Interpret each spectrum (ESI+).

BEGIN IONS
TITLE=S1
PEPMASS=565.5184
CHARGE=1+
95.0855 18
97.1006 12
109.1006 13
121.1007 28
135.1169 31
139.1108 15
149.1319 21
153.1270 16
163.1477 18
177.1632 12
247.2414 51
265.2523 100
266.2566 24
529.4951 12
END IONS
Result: Composition C36H69O4+; not identified further. Estimated probability 1.00. It comes off at 507 s.

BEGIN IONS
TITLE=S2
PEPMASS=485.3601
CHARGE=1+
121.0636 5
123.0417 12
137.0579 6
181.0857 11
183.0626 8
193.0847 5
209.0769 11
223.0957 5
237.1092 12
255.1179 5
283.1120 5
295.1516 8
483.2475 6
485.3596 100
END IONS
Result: Composition C29H50NaO4+; not identified further. This ion alone may not settle the call. Estimated probability 0.92. It comes off at 556 s.

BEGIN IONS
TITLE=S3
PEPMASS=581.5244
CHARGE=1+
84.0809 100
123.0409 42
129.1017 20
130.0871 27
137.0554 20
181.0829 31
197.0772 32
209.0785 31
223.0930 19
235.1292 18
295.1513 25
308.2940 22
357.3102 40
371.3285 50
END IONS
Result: Ion C35H69N2O4+, likely [M+H]+ of C35H68N2O4; structure open. Likely class: Carboxylic acids and derivatives. Estimated probability 0.94. It comes off at 577 s.
Possible structures for C35H68N2O4 [M+H]+ (probability): CCCCCCCCCCCCCCC(=O)NCCCCC(NC(=O)CCCCCCCCCCCCC)C(=O)O (in silico): 8%; CCCCCCCCCCCCCCC(=O)NC(CCCCNC(=O)CCCCCCCCCCCCC)C(=O)O (in silico): 7%; not listed: 85%

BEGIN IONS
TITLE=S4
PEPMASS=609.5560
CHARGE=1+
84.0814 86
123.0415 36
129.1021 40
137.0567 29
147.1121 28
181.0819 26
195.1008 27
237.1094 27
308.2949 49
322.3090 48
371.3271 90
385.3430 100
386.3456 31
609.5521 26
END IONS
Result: Ion C37H73N2O4+, likely [M+H]+ of C37H72N2O4; structure open. Likely class: Carboxylic acids and derivatives. Estimated probability 0.98. It comes off at 606 s.
Possible structures for C37H72N2O4 [M+H]+ (probability): CCCCCCCCCCCCCCCC(=O)NCCCCC(NC(=O)CCCCCCCCCCCCCC)C(=O)O (in silico): 7%; 2,5-bis(hexadecanoylamino)pentanoic acid, CCCCCCCCCCCCCCCC(=O)NCCCC(NC(=O)CCCCCCCCCCCCCCC)C(=O)O: 7%; CCCCCCCCCCCCCCCC(=O)NC(CCCCNC(=O)CCCCCCCCCCCCCC)C(=O)O (in silico): 5%; not listed: 81%

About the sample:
Source: Ceratotherium simum simum
Mass spectrometer: maXis
Preparation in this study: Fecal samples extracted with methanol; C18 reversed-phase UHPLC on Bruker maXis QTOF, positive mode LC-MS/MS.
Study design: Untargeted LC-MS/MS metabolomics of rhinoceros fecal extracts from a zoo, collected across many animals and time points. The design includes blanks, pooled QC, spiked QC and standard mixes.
Material: feces
Extract: methanol
Method: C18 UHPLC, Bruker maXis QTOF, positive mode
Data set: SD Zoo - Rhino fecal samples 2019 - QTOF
Keywords: rhino, transition, fecal metabolome
Accession: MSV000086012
